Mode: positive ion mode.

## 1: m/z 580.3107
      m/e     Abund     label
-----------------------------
  70.0651       100  C4H8N+
 120.0805        13 C8H10N+
 217.1331        14 C13H17N2O+
 245.1278         6 C14H17N2O2+
 269.1494         7 C13H21N2O4+
 365.1854         5 C22H25N2O3+
 411.1901         9 C23H27N2O5+ (C8H15N3O lost)
 416.2168         9 C22H30N3O5+ (C9H12N2O lost)
 535.2905        11 C30H39N4O5+ (CH3NO lost)
 563.2850        12 C31H39N4O6+ (NH3 lost)
-> C31H42N5O6+; most likely C31H38N4O6 as [M+NH4]+. No structure assigned. Confidence 1.00. RT 5.7 min.

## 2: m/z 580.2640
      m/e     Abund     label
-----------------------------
  70.0651       100  C4H8N+
 112.0754         6 C6H10NO+
 116.0703         4 C5H10NO2+
 120.0805        29 C8H10N+
 139.0863         7 C7H11N2O+
 268.1326        21 C17H18NO2+
 296.1273         4 C18H18NO3+
 365.1849        17 C22H25N2O3+
 434.2060        10 C25H28N3O4+ (C6H10O4 lost)
 465.2006        15 C26H29N2O6+ (C5H9NO2 lost)
 562.2529        15 C31H36N3O7+ (H2O lost)
-> C31H38N3O8+; most likely C31H37N3O8 as [M+H]+. No structure assigned. Class: Peptidomimetics. Confidence 1.00. RT 5.7 min.
Ranked candidates for C31H37N3O8 [M+H]+: CC(C)C1OC(=O)C(Cc2ccccc2)NC(=O)C(Cc2ccccc2)OC(=O)C2CCCN2C(=O)C(CO)NC1=O (in silico) (10%) | none of these (90%)

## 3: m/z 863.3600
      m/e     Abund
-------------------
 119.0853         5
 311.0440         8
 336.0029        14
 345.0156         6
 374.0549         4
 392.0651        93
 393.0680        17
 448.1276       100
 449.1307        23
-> No annotation. RT 5.8 min.

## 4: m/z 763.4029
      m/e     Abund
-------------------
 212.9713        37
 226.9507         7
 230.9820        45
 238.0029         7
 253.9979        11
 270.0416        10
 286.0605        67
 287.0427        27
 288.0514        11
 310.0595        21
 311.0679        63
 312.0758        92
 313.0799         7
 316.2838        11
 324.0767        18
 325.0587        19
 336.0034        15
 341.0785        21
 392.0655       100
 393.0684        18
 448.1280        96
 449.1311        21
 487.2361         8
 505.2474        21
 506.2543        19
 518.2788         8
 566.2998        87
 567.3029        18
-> Not annotated. RT 5.6 min.

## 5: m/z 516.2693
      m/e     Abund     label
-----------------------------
  70.0651       100  C4H8N+
  96.0806         4 C6H10N+
 116.0704        19 C5H10NO2+
 120.0805        17 C8H10N+
 142.0860        55 C7H12NO2+
 198.1123         5 C10H16NO3+
 202.1223         5 C13H16NO+
 220.0947        10
 220.1326        20 C13H18NO2+
 230.1172         5 C14H16NO2+
 248.1276        19 C14H18NO3+
 317.1851        35 C18H25N2O3+ (C9H13NO4 lost)
 319.2237         7
 330.1695         4 C19H24NO4+ (C8H14N2O3 lost)
 345.1801         4 C19H25N2O4+ (C8H13NO3 lost)
 348.1796        25 C19H26NO5+ (C8H12N2O2 lost)
 363.1906        26 C19H27N2O5+ (C8H11NO2 lost)
 391.2217         8 C21H31N2O5+ (C6H7NO2 lost)
 419.2166        19 C22H31N2O6+ (C5H7NO lost)
 488.2744        37 C26H38N3O6+ (CO lost)
 489.2777         6
 516.2672        21 C27H38N3O7+ precursor
-> C27H38N3O7+; most likely C27H37N3O7 as [M+H]+. No structure assigned. Confidence 1.00. RT 5.8 min.
Ranked candidates for C27H37N3O7 [M+H]+: CC1NC(=O)C(C(C)C)OC(=O)C(Cc2ccccc2)NC(=O)C(C(C)C)OC(=O)C2CCCN2C1=O (in silico) (18%) | none of these (82%)

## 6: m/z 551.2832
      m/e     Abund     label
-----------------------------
 194.0786         1 C8H13NNaO3+
 219.0735         4 C9H12N2NaO3+
 286.1519         1 C14H21N3NaO2+
 291.1309        10 C13H20N2NaO4+
 292.1339         1
 332.1572         9 C15H23N3NaO4+
 333.1609         1
 348.1516         1 C15H23N3NaO5+
 358.2091         3 C18H29N3NaO3+ (C10H11NO3 lost)
 404.2144        10 C19H31N3NaO5+ (C9H9NO lost)
 405.2179         1
 479.2244         6 C24H32N4NaO5+ (C4H8O lost)
 480.2281         1
 523.2882         2 C27H40N4NaO5+ (CO lost)
 551.2831       100 C28H40N4NaO6+ precursor
-> C28H40N4NaO6+; most likely C28H40N4O6 as [M+Na]+. No structure assigned. Confidence 0.98. RT 5.6 min.

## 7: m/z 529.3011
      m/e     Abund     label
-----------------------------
  70.0651       100  C4H8N+
  86.0963         8 C5H12N+
  96.0806         8 C6H10N+
 112.1118         6 C7H14N+
 115.0864         4 C5H11N2O+
 120.0806        23 C8H10N+
 146.0961         4 C10H12N+
 183.1489        48 C10H19N2O+
 188.1430        15 C13H18N+
 209.1646         9 C12H21N2O+
 211.1438        20 C11H19N2O2+
 248.1277         6 C14H18NO3+
 251.1385        11 C13H19N2O3+
 259.1801         6 C16H23N2O+
 269.1491        34 C13H21N2O4+
 291.1698        10 C16H23N2O3+
 319.1644         9 C17H23N2O4+
 354.2379         6 C18H32N3O4+ (C10H9NO2 lost)
 359.2326         6 C21H31N2O3+ (C7H10N2O3 lost)
 376.2223         7 C20H30N3O4+ (C8H11NO2 lost)
 382.2328        17 C19H32N3O5+ (C9H9NO lost)
 387.2270        18 C22H31N2O4+ (C6H10N2O2 lost)
 388.2242         7
 404.2537         9 C22H34N3O4+ (C6H7NO2 lost)
 501.3064        37 C27H41N4O5+ (CO lost)
 502.3094         5
 529.3016        13 C28H41N4O6+ precursor
-> C28H41N4O6+; most likely C28H40N4O6 as [M+H]+. No structure assigned. Confidence 1.00. RT 5.5 min.

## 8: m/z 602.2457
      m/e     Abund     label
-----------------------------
  69.9886         1
  81.0698         1   C6H9+
 138.0524         2 C5H9NNaO2+
 189.0521         1 C9H10NaO3+
 192.0628         1 C8H11NNaO3+
 210.0732         6 C8H13NNaO4+
 235.0683         4 C9H12N2NaO4+
 251.0638         1 C9H12N2NaO5+
 277.1140         1
 289.1142         1 C12H19NO7+•
 307.1254         9 C13H20N2NaO5+
 316.2849         1
 318.1094         1 C18H17NNaO3+
 353.1102         2 C17H18N2NaO5+
 383.1204         4 C18H20N2NaO6+
 385.1359         1 C18H22N2NaO6+
 399.1154         1 C18H20N2NaO7+
 405.1601         5
 419.1732         2
 433.1742         1 C25H25N2O5+ (C6H12NNaO3 lost)
 448.1266         1
 455.1780         9 C22H28N2NaO7+ (C9H9NO lost)
 456.1845         1
 482.1885         3 C23H29N3NaO7+ (C8H8O lost)
 505.1954         1 C28H29N2O7+ (C3H8NNaO lost)
 530.1886         3 C27H29N3NaO7+ (C4H8O lost)
 574.2504         1 C30H37N3NaO7+ (CO lost)
 602.2455       100 C31H37N3NaO8+ precursor
-> C31H37N3NaO8+; most likely C31H37N3O8 as [M+Na]+. No structure assigned. Another ion of the same compound would help confirm this. Confidence 0.93. RT 5.7 min.

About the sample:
Sample origin: Alternaria
Mass spectrometer: Q Exactive
This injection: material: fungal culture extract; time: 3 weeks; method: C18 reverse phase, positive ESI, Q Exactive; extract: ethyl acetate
Study: Chemical and Genetic Fungal Diversity
Keywords: LCMS, ALTERNARIA
